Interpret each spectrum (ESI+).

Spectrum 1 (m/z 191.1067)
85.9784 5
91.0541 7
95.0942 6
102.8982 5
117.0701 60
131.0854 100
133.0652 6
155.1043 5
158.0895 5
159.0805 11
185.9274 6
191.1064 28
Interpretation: Composition C12H15O2+; not identified further. Retention 3.4 min.
Fragment ions: 91.0541 = C7H7+ loss of C5H8O2; 117.0701 = C9H9+ loss of C3H6O2; 131.0854 = C10H11+ loss of C2H4O2; 133.0652 = C9H9O+ loss of C3H6O; 159.0805 = C11H11O+ loss of CH4O; 191.1064 = precursor

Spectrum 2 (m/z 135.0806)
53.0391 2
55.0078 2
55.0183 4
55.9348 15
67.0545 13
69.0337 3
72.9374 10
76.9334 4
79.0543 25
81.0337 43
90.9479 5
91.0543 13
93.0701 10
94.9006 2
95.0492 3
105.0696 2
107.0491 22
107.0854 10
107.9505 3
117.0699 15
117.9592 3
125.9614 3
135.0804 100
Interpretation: Composition C9H11O+; not identified further. Retention 3.3 min.
Fragment ions: 53.0391 = C4H5+ loss of C5H6O; 55.0183 = C3H3O+ loss of C6H8; 67.0545 = C5H7+ loss of C4H4O; 69.0337 = C4H5O+ loss of C5H6; 79.0543 = C6H7+ loss of C3H4O; 81.0337 = C5H5O+ loss of C4H6; 91.0543 = C7H7+ loss of C2H4O; 93.0701 = C7H9+ loss of C2H2O; 95.0492 = C6H7O+ loss of C3H4; 105.0696 = C8H9+ loss of CH2O; 107.0491 = C7H7O+ loss of C2H4; 107.0854 = C8H11+ loss of CO; 117.0699 = C9H9+ loss of H2O; 135.0804 = precursor

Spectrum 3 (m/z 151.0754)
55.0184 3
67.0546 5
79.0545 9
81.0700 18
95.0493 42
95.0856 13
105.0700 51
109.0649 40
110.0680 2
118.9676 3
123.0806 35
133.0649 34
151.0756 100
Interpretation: Composition C9H11O2+; not identified further. Retention 3.7 min.
Fragment ions: 55.0184 = C3H3O+ loss of C6H8O; 67.0546 = C5H7+ loss of C4H4O2; 79.0545 = C6H7+ loss of C3H4O2; 81.0700 = C6H9+ loss of C3H2O2; 95.0493 = C6H7O+ loss of C3H4O; 95.0856 = C7H11+ loss of C2O2; 105.0700 = C8H9+ loss of CH2O2; 109.0649 = C7H9O+ loss of C2H2O; 123.0806 = C8H11O+ loss of CO; 133.0649 = C9H9O+ loss of H2O; 151.0756 = precursor

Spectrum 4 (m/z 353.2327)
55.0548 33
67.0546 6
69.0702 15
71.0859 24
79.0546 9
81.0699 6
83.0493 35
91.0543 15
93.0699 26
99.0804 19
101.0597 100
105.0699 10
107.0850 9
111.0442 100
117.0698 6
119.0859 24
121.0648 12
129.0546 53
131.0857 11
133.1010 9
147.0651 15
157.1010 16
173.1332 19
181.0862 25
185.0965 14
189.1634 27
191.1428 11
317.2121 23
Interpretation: Composition C20H33O5+; not identified further. Retention 3.9 min.
Fragment ions: 55.0548 = C4H7+; 67.0546 = C5H7+; 69.0702 = C5H9+; 71.0859 = C5H11+; 79.0546 = C6H7+; 81.0699 = C6H9+; 83.0493 = C5H7O+; 91.0543 = C7H7+; 93.0699 = C7H9+; 99.0804 = C6H11O+; 101.0597 = C5H9O2+; 105.0699 = C8H9+; 107.0850 = C8H11+; 111.0442 = C6H7O2+; 117.0698 = C9H9+; 119.0859 = C9H11+; 121.0648 = C8H9O+; 129.0546 = C6H9O3+; 131.0857 = C10H11+; 133.1010 = C10H13+; 147.0651 = C6H11O4+; 157.1010 = C12H13+ loss of C8H20O5; 173.1332 = C13H17+ loss of C7H16O5; 181.0862 = C10H13O3+ loss of C10H20O2; 185.0965 = C13H13O+ loss of C7H20O4; 189.1634 = C14H21+ loss of C6H12O5; 191.1428 = C13H19O+ loss of C7H14O4; 317.2121 = C20H29O3+ loss of 2 H2O

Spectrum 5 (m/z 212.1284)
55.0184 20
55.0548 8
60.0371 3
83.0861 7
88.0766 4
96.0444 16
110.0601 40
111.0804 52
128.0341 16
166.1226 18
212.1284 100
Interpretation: Composition C11H18NO3+; not identified further. Retention 4.0 min.
Fragment ions: 55.0184 = C3H3O+ loss of C8H15NO2; 55.0548 = C4H7+ loss of C7H11NO3; 83.0861 = C6H11+ loss of C5H7NO3; 88.0766 = C4H10NO+ loss of C7H8O2; 96.0444 = C5H6NO+ loss of C6H12O2; 110.0601 = C6H8NO+ loss of C5H10O2; 111.0804 = C7H11O+ loss of C4H7NO2; 128.0341 = C5H6NO3+ loss of C6H12; 166.1226 = C10H16NO+ loss of CH2O2; 212.1284 = precursor

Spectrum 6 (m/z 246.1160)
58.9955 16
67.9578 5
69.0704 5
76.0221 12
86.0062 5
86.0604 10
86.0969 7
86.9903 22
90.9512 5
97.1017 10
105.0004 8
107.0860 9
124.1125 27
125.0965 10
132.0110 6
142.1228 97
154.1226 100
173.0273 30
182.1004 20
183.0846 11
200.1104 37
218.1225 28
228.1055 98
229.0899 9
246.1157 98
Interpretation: Composition C11H20NO3S+; not identified further. Retention 3.8 min.
Fragment ions: 58.9955 = C2H3S+ loss of C9H17NO3; 69.0704 = C5H9+ loss of C6H11NO3S; 76.0221 = C2H6NS+ loss of C9H14O3; 86.0062 = C3H4NS+ loss of C8H16O3; 86.0604 = C4H8NO+ loss of C7H12O2S; 86.0969 = C5H12N+ loss of C6H8O3S; 86.9903 = C3H3OS+ loss of C8H17NO2; 97.1017 = C7H13+ loss of C4H7NO3S; 105.0004 = C3H5O2S+ loss of C8H15NO; 107.0860 = C8H11+ loss of C3H9NO3S; 124.1125 = C8H14N+ loss of C3H6O3S; 125.0965 = C8H13O+ loss of C3H7NO2S; 132.0110 = C4H6NO2S+ loss of C7H14O; 142.1228 = C8H16NO+ loss of C3H4O2S; 154.1226 = C9H16NO+ loss of C2H4O2S; 173.0273 = C7H9O3S+ loss of C4H11N; 182.1004 = C10H16NS+ loss of CH2O2 + H2O; 183.0846 = C10H15OS+ loss of CH5NO2; 200.1104 = C10H18NOS+ loss of CH2O2; 228.1055 = C11H18NO2S+ loss of H2O; 229.0899 = C11H17O3S+ loss of NH3; 246.1157 = precursor

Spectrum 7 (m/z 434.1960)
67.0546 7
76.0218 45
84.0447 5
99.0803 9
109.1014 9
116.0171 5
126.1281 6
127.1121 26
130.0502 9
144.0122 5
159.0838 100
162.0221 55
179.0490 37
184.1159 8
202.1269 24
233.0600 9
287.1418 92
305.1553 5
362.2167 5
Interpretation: C18H32N3O7S+; most likely C18H31N3O7S as [M+H]+. No structure assigned. Class: Carboxylic acids and derivatives. Retention 3.3 min.
Fragment ions: 67.0546 = C5H7+; 76.0218 = C2H6NS+; 84.0447 = C4H6NO+; 99.0803 = C6H11O+; 109.1014 = C8H13+; 116.0171 = C4H6NOS+; 126.1281 = C8H16N+; 127.1121 = C8H15O+; 130.0502 = C5H8NO3+; 144.0122 = C5H6NO2S+; 159.0838 = C8H15OS+; 162.0221 = C5H8NO3S+; 184.1159 = C10H18NS+; 202.1269 = C10H20NOS+; 287.1418 = C13H23N2O3S+ loss of C5H9NO4; 362.2167 = C17H32NO7+ loss of CN2S
Structure candidates for C18H31N3O7S [M+H]+, most likely first: CCCCCC(=O)CCSCC(NC(=O)CCC(N)C(=O)O)C(=O)NCC(=O)O (in silico) (21%); none of these (79%)

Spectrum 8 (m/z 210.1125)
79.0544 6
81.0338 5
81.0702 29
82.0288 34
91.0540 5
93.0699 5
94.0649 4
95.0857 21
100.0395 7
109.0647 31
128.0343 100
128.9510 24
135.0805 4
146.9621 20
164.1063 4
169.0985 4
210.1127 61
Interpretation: Composition C11H16NO3+; not identified further. Class: Carboxylic acids and derivatives. Retention 3.8 min.
Fragment ions: 79.0544 = C6H7+ loss of C5H9NO3; 81.0338 = C5H5O+ loss of C6H11NO2; 81.0702 = C6H9+ loss of C5H7NO3; 82.0288 = C4H4NO+ loss of C7H12O2; 91.0540 = C7H7+ loss of C4H9NO3; 93.0699 = C7H9+ loss of C4H7NO3; 94.0649 = C6H8N+ loss of C5H8O3; 95.0857 = C7H11+ loss of C4H5NO3; 100.0395 = C4H6NO2+ loss of C7H10O; 109.0647 = C7H9O+ loss of C4H7NO2; 128.0343 = C5H6NO3+ loss of C6H10; 135.0805 = C9H11O+ loss of C2H5NO2; 164.1063 = C10H14NO+ loss of CH2O2; 210.1127 = precursor

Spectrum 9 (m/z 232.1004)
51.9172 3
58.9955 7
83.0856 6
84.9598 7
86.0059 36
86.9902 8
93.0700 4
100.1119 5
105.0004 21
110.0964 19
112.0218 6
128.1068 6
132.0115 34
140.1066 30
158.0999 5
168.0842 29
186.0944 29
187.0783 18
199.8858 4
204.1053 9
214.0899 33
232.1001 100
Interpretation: Ion formula probably C10H18NO3S+. Retention 3.5 min.
Fragment ions: 58.9955 = C2H3S+ loss of C8H15NO3; 83.0856 = C6H11+ loss of C4H7NO3S; 86.0059 = C3H4NS+ loss of C7H14O3; 86.9902 = C3H3OS+ loss of C7H15NO2; 93.0700 = C7H9+ loss of C3H9NO3S; 100.1119 = C6H14N+ loss of C4H4O3S; 105.0004 = C3H5O2S+ loss of C7H13NO; 110.0964 = C7H12N+ loss of C3H6O3S; 112.0218 = C5H6NS+ loss of C5H12O3; 128.1068 = C7H14NO+ loss of C3H4O2S; 132.0115 = C4H6NO2S+ loss of C6H12O; 140.1066 = C8H14NO+ loss of C2H4O2S; 158.0999 = C8H16NS+ loss of C2H2O3; 168.0842 = C9H14NS+ loss of CH2O2 + H2O; 186.0944 = C9H16NOS+ loss of CH2O2; 187.0783 = C9H15O2S+ loss of CH3NO; 204.1053 = C9H18NO2S+ loss of CO; 214.0899 = C10H16NO2S+ loss of H2O; 232.1001 = precursor
Structure candidates for C10H17NO3S [M+H]+, most likely first: CCCCCC(=O)C1NC(C(=O)O)CS1 (in silico) (17%); none of these (83%)

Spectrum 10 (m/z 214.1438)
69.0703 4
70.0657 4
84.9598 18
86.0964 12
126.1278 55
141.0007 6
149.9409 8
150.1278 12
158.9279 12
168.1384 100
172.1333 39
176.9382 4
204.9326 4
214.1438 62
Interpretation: C11H20NO3+; most likely C11H19NO3 as [M+H]+. No structure assigned. Class: Carboxylic acids and derivatives. Retention 3.9 min.
Fragment ions: 69.0703 = C5H9+ loss of C6H11NO3; 70.0657 = C4H8N+ loss of C7H12O3; 86.0964 = C5H12N+ loss of C6H8O3; 126.1278 = C8H16N+ loss of C3H4O3; 150.1278 = C10H16N+ loss of CH2O2 + H2O; 168.1384 = C10H18NO+ loss of CH2O2; 172.1333 = C9H18NO2+ loss of C2H2O; 214.1438 = precursor
Structure candidates for C11H19NO3 [M+H]+, most likely first: 4-methyl-2-[[(Z)-4-oxopent-2-en-2-yl]amino]pentanoic acid, CC(=O)C=C(C)NC(CC(C)C)C(=O)O (18%); CCC(C)C(NC(C)=CC(C)=O)C(=O)O (in silico) (3%); none of these (79%)

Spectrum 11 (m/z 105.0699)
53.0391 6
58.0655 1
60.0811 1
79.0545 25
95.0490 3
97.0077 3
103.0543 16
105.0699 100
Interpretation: Composition C8H9+; not identified further. Retention 3.9 min.
Fragment ions: 53.0391 = C4H5+ loss of C4H4; 79.0545 = C6H7+ loss of C2H2; 105.0699 = precursor

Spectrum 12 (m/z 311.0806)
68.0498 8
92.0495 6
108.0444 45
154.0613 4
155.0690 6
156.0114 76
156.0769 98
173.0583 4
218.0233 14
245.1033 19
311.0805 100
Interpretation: [M+H]+, C12H14N4O4S, COc1cc(NS(=O)(=O)c2ccc(N)cc2)nc(OC)n1, Sulfadimethoxine [level 2] The isomer Sulfadoxine (COc1ncnc(NS(=O)(=O)c2ccc(N)cc2)c1OC) fits about as well. Compound class: Benzenoids / Benzene and substituted derivatives. Retention 3.6 min.
Fragment ions: 92.0495 = C6H6N+; 108.0444 = C6H6NO+; 154.0613 = C6H8N3O2+ loss of C6H7NO2S; 156.0114 = C6H6NO2S+ loss of C6H9N3O2; 156.0769 = C6H10N3O2+ loss of C6H5NO2S; 218.0233 = C6H8N3O4S+ loss of C6H7N; 245.1033 = C12H13N4O2+ loss of H2O2S; 311.0805 = precursor

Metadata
Sample origin: Mus musculus
MS platform: Q Exactive
Preparation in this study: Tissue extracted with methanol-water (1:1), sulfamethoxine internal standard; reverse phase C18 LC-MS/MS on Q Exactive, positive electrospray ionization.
Run details: method: C18 reverse phase, positive ESI, Q Exactive; material: uterus; extract: methanol-water (1:1); sex: female
Study: ABX 3D Mouse Plates 17-21
